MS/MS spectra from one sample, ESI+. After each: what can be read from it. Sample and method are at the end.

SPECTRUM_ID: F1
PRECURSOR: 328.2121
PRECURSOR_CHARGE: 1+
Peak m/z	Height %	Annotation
60.081	13	C3H10N+
79.055	4	C6H7+
81.070	5	C6H9+
85.029	80	C4H5O2+
93.070	6	C7H9+
107.086	18	C8H11+
121.101	10	C9H13+
123.081	4	C8H11O+
125.096	7	C8H13O+
139.112	19	C9H15O+
144.102	5	C7H14NO2+
149.096	11	C10H13O+
157.050	6	C7H9O4+
167.107	52	C10H15O2+
251.128	6	C14H19O4+ (loss of C3H11NO)
269.138	9	C14H21O5+ (loss of C3H9N)
328.212	100	precursor
END
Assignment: [M+H]+ of CAR 10:2;O, C17H29NO5 (rule-based lipid annotation). tR 155 s.

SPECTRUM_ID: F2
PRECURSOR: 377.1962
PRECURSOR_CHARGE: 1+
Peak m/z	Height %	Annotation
133.065	8	C9H9O+
137.060	100	C8H9O2+
151.076	24	C9H11O2+
165.091	5	C10H13O2+
177.091	16	C11H13O2+
189.091	15	C12H13O2+
203.107	5	C13H15O2+
217.123	6	C14H17O2+
341.176	16	C21H25O4+ (loss of 2 H2O)
END
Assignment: Ion formula C21H29O6+; adduct and structure open. (p = 1.00). tR 177 s.

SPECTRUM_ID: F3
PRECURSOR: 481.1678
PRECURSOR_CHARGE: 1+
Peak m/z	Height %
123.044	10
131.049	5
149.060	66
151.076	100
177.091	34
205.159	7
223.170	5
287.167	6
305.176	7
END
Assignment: No annotation. tR 169 s.

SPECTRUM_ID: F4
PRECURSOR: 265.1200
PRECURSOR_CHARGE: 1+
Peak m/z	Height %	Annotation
81.070	4
83.061	4	C4H7N2+
84.045	21	C4H6NO+
91.054	17	C7H7+
129.066	13	C5H9N2O2+
130.050	100	C5H8NO3+
133.065	11
133.101	5
136.076	16	C8H10NO+
147.077	12	C5H11N2O3+
223.097	5
END
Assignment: Tentative: Phenylacetylglutamine (C13H16N2O4, [M+H]+), NC(=O)CCC(NC(=O)Cc1ccccc1)C(=O)O, or a close isomer. tR 169 s.

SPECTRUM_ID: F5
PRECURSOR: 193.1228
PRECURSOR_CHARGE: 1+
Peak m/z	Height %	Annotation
79.055	8	C6H7+
81.070	8	C6H9+
91.054	23	C7H7+
93.070	17	C7H9+
99.044	8	C5H7O2+ (loss of C7H10)
99.081	13	C6H11O+ (loss of C6H6O)
105.034	8	C7H5O+ (loss of C5H12O)
105.070	39	C8H9+ (loss of C4H8O2)
107.086	10	C8H11+ (loss of C4H6O2)
109.065	8	C7H9O+ (loss of C5H8O)
117.070	9	C9H9+ (loss of C3H8O2)
119.086	27	C9H11+ (loss of C3H6O2)
131.086	12	C10H11+ (loss of C2H6O2)
133.065	15	C9H9O+ (loss of C3H8O)
133.101	100	C10H13+ (loss of C2H4O2)
135.081	22	C9H11O+ (loss of C3H6O)
147.117	44	C11H15+ (loss of CH2O2)
151.039	41
151.112	8	C10H15O+ (loss of C2H2O)
157.102	11	C12H13+ (loss of 2 H2O)
175.112	31	C12H15O+ (loss of H2O)
193.123	31	precursor
END
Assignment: Ion formula C12H17O2+; adduct and structure open. Possibly formed in the source. (p = 1.00). tR 154 s.

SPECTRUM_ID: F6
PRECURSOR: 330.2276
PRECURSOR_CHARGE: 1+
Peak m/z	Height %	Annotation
60.081	8	C3H10N+
67.055	4	C5H7+
81.070	9	C6H9+
85.029	100	C4H5O2+
109.101	6	C8H13+
123.117	11	C9H15+
141.128	7	C9H17O+
151.112	6	C10H15O+
157.050	6	C7H9O4+
169.123	5	C10H17O2+
253.144	13	C14H21O4+ (loss of C3H11NO)
330.228	49	precursor
END
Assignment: CAR 10:1;O, C17H31NO5, [M+H]+; acylcarnitine by its class-specific fragments. tR 170 s.

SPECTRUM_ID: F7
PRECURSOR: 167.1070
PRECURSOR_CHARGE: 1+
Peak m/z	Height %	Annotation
67.055	9	C5H7+
69.070	5	C5H9+ (loss of C5H6O2)
79.055	18	C6H7+ (loss of C4H8O2)
81.070	8	C6H9+ (loss of C4H6O2)
83.049	6	C5H7O+ (loss of C5H8O)
84.960	20
93.070	30	C7H9+ (loss of C3H6O2)
95.086	11	C7H11+ (loss of C3H4O2)
102.970	5
105.070	5	C8H9+ (loss of C2H6O2)
107.049	6	C7H7O+ (loss of C3H8O)
107.086	38	C8H11+ (loss of C2H4O2)
120.081	6
121.065	100	C8H9O+ (loss of C2H6O)
121.101	61	C9H13+ (loss of CH2O2)
122.068	5
123.081	9	C8H11O+ (loss of C2H4O)
131.086	9	C10H11+ (loss of 2 H2O)
149.096	16	C10H13O+ (loss of H2O)
149.133	7
167.107	13	precursor
END
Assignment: Ion formula C10H15O2+; adduct and structure open. (p = 1.00). tR 174 s.

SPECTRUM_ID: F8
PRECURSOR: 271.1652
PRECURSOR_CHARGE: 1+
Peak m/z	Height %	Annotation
55.055	11	C4H7+
83.061	11	C4H7N2+
83.086	5	C6H11+
84.045	33	C4H6NO+
97.101	18	C7H13+
101.071	18	C4H9N2O+
125.096	26	C8H13O+
129.066	28	C5H9N2O2+
130.050	100	C5H8NO3+
142.123	11	C8H16NO+
147.077	37	C5H11N2O3+
254.139	4	C13H20NO4+ (loss of NH3)
271.165	8	precursor
END
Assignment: Ion formula C13H23N2O4+; adduct and structure open. (p = 1.00). tR 163 s.

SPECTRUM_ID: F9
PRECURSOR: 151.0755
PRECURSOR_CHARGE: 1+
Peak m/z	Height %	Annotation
67.055	9	C5H7+ (loss of C4H4O2)
79.055	3	C6H7+ (loss of C3H4O2)
81.070	2	C6H9+ (loss of C3H2O2)
91.054	4	C7H7+ (loss of C2H4O2)
93.070	6	C7H9+ (loss of C2H2O2)
95.049	3	C6H7O+ (loss of C3H4O)
95.086	25	C7H11+ (loss of C2O2)
105.070	11	C8H9+ (loss of CH2O2)
108.057	13	C7H8O+•
121.065	4	C8H9O+ (loss of CH2O)
123.081	43	C8H11O+ (loss of CO)
124.084	2
136.052	5	C8H8O2+•
151.076	100	precursor
END
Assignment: Ion formula C9H11O2+; adduct and structure open. Possibly formed in the source. (p = 1.00). tR 177 s.

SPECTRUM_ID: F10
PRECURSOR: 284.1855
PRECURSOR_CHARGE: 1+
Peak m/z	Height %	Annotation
60.081	10	C3H10N+
81.070	6	C6H9+
85.029	100	C4H5O2+
95.086	12	C7H11+
107.049	16	C7H7O+
123.081	10	C8H11O+
133.065	5	C9H9O+
141.091	9	C8H13O2+
207.102	5	C12H15O3+ (loss of C3H11NO)
225.113	22	C12H17O4+ (loss of C3H9N)
284.186	48	precursor
END
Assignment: CAR 8:2, C15H25NO4, [M+H]+; acylcarnitine by its class-specific fragments. The chain is known only by its carbons and double bonds. tR 160 s.

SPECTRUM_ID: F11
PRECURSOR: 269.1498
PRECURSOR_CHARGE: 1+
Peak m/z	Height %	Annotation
81.070	14	C6H9+
83.061	11	C4H7N2+
84.045	23	C4H6NO+
95.086	52	C7H11+
101.071	13	C4H9N2O+
123.081	71	C8H11O+
129.066	41	C5H9N2O2+
130.050	100	C5H8NO3+
140.107	20	C8H14NO+
147.077	61	C5H11N2O3+
252.123	8	C13H18NO4+ (loss of NH3)
269.150	18	precursor
END
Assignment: C13H21N2O4+; most likely C13H20N2O4 as [M+H]+. No structure assigned. (p = 0.75). tR 146 s.

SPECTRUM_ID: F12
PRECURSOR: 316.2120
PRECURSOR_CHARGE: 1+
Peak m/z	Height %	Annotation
60.081	18	C3H10N+
71.050	3	C4H7O+
85.029	62	C4H5O2+
95.086	7	C7H11+
99.081	4	C6H11O+
109.101	3	C8H13+
113.096	5	C7H13O+
127.112	69	C8H15O+
128.115	3
137.096	5	C9H13O+
144.102	5	C7H14NO2+
155.107	77	C9H15O2+
156.110	3
157.050	14	C7H9O4+
257.139	13	C13H21O5+ (loss of C3H9N)
316.212	100	precursor
END
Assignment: Level 3: CAR 9:1;O | C16H29NO5 | [M+H]+. tR 146 s.

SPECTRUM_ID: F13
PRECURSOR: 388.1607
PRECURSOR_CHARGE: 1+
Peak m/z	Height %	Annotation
85.029	7	C4H5O2+
133.065	11	C9H9O+
141.018	8	C6H5O4+
149.096	5	C10H13O+
177.091	100	C11H13O2+
178.095	5
195.102	11	C11H15O3+
END
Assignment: C17H26NO9+; most likely C17H22O9 as [M+NH4]+. No structure assigned. (p = 0.99). tR 150 s.

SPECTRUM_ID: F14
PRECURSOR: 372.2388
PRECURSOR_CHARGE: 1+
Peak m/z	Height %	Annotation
60.081	16	C3H10N+
67.055	11	C5H7+
71.050	5	C4H7O+
79.055	5	C6H7+
81.070	27	C6H9+
85.029	25	C4H5O2+
91.054	5	C7H7+
105.070	8	C8H9+
107.086	7	C8H11+
109.101	6	C8H13+
121.101	5	C9H13+
123.117	13	C9H15+
125.096	5	C8H13O+
133.101	26	C10H13+
144.102	6	C7H14NO2+
147.117	2	C11H15+
151.112	11	C10H15O+
169.123	7	C10H17O2+
213.076	8	C10H13O5+
239.092	4
295.154	6	C16H23O5+ (loss of C3H11NO)
372.239	100	precursor
END
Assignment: Level 3: CAR 12:2;O2 | C19H33NO6 | [M+H]+. Only the carbons, unsaturation and extra oxygens of the chain are known. tR 160 s.

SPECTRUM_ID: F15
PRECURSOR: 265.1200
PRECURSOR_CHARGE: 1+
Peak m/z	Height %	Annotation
83.061	4	C4H7N2+
84.045	20	C4H6NO+
91.054	16	C7H7+
107.049	9
129.066	13	C5H9N2O2+
130.050	100	C5H8NO3+
136.076	15	C8H10NO+
147.077	12	C5H11N2O3+
151.076	12
END
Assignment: Tentative: Phenylacetylglutamine (C13H16N2O4, [M+H]+), N(C(=O)Cc1ccccc1)C(CCC(N)=O)C(=O)O, or a close isomer. tR 146 s.

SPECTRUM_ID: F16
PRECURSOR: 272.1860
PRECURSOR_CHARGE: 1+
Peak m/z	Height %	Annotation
60.081	6	C3H10N+
85.029	100	C4H5O2+
111.081	15	C7H11O+
129.091	6	C7H13O2+
213.113	27	C11H17O4+ (loss of C3H9N)
272.186	39	precursor
END
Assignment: Lipid: CAR 7:1 (C14H25NO4, [M+H]+). The chain is known only by its carbons and double bonds. tR 150 s.

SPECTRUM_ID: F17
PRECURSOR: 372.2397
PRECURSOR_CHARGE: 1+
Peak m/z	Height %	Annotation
60.081	16	C3H10N+
71.050	7	C4H7O+
81.070	9	C6H9+
85.029	25	C4H5O2+
85.065	11	C5H9O+
91.054	8	C7H7+
93.070	17	C7H9+
95.049	5	C6H7O+
105.070	8	C8H9+
107.049	7	C7H7O+
107.086	9	C8H11+
109.101	7	C8H13+
111.081	5	C7H11O+
114.066	6
133.101	62	C10H13+
144.102	7	C7H14NO2+
147.117	5	C11H15+
151.112	18	C10H15O+
169.123	21	C10H17O2+
175.112	5	C12H15O+
193.123	9	C12H17O2+
372.239	100	precursor
END
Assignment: Lipid: CAR 12:2;O2 (C19H33NO6, [M+H]+). tR 150 s.

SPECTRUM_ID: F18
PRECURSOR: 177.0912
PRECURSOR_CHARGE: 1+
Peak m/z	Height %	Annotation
91.054	5	C7H7+ (loss of C4H6O2)
93.070	6	C7H9+ (loss of C4H4O2)
95.086	4	C7H11+ (loss of C4H2O2)
105.070	5	C8H9+ (loss of C3H4O2)
107.049	39	C7H7O+ (loss of C4H6O)
107.086	6	C8H11+ (loss of C3H2O2)
117.070	14	C9H9+ (loss of C2H4O2)
119.049	4	C8H7O+ (loss of C3H6O)
121.065	5	C8H9O+ (loss of C3H4O)
121.101	6	C9H13+ (loss of C2O2)
130.065	20
131.069	5
131.086	13	C10H11+ (loss of CH2O2)
133.065	53	C9H9O+ (loss of C2H4O)
133.101	4	C10H13+ (loss of CO2)
145.029	12
145.065	7	C10H9O+ (loss of CH4O)
149.060	5	C9H9O2+ (loss of C2H4)
149.096	12	C10H13O+ (loss of CO)
159.081	11	C11H11O+ (loss of H2O)
159.117	4
177.091	100	precursor
END
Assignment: Ion formula C11H13O2+; adduct and structure open. (p = 1.00). tR 152 s.

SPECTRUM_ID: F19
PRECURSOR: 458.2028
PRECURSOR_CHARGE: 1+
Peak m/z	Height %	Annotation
141.018	9	C6H5O4+
151.076	100	C9H11O2+
175.076	4	C11H11O2+
247.133	35	C15H19O3+
265.143	24	C15H21O4+
END
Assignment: C21H32NO10+; most likely C21H28O10 as [M+NH4]+. No structure assigned. (p = 1.00). tR 175 s.
Structure candidates for C21H28O10 [M+NH4]+, most likely first: gamma-CEHC glucuronide, Cc1c(OC2OC(C(=O)O)C(O)C(O)C2O)cc2c(c1C)OC(C)(CCC(=O)O)CC2: 0.45 | not listed: 0.55

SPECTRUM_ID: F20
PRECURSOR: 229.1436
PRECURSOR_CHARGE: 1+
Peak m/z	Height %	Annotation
67.055	7	C5H7+
69.070	5	C5H9+
81.070	26	C6H9+
91.054	13	C7H7+
93.070	9	C7H9+
97.065	10	C6H9O+
105.070	18	C8H9+
107.086	9	C8H11+
109.065	6	C7H9O+
119.086	16	C9H11+
121.101	14	C9H13+
123.117	25	C9H15+
133.101	21	C10H13+ (loss of C2H8O4)
147.117	100	C11H15+ (loss of CH6O4)
151.112	7
157.101	17	C12H13+ (loss of H8O4)
165.128	47	C11H17O+ (loss of CH2O2 + H2O)
169.123	5
175.112	26	C12H15O+ (loss of 3 H2O)
193.123	19	C12H17O2+ (loss of 2 H2O)
211.133	8
229.144	87	precursor
END
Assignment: Level 3: C12H20O4 | [M+H]+ | FA 12:2;O2 or isomer. Only the carbons, unsaturation and extra oxygens of the chain are known. tR 171 s.

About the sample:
Organism: Homo sapiens
Mass spectrometer: Q Exactive
This injection: clinical group: healthy; material: urine; method: C18 positive ESI, Q Exactive; extract: methanol
Study: Amerindians UrbanizationGradient
Keywords: feces, urine, skin, urban
Repository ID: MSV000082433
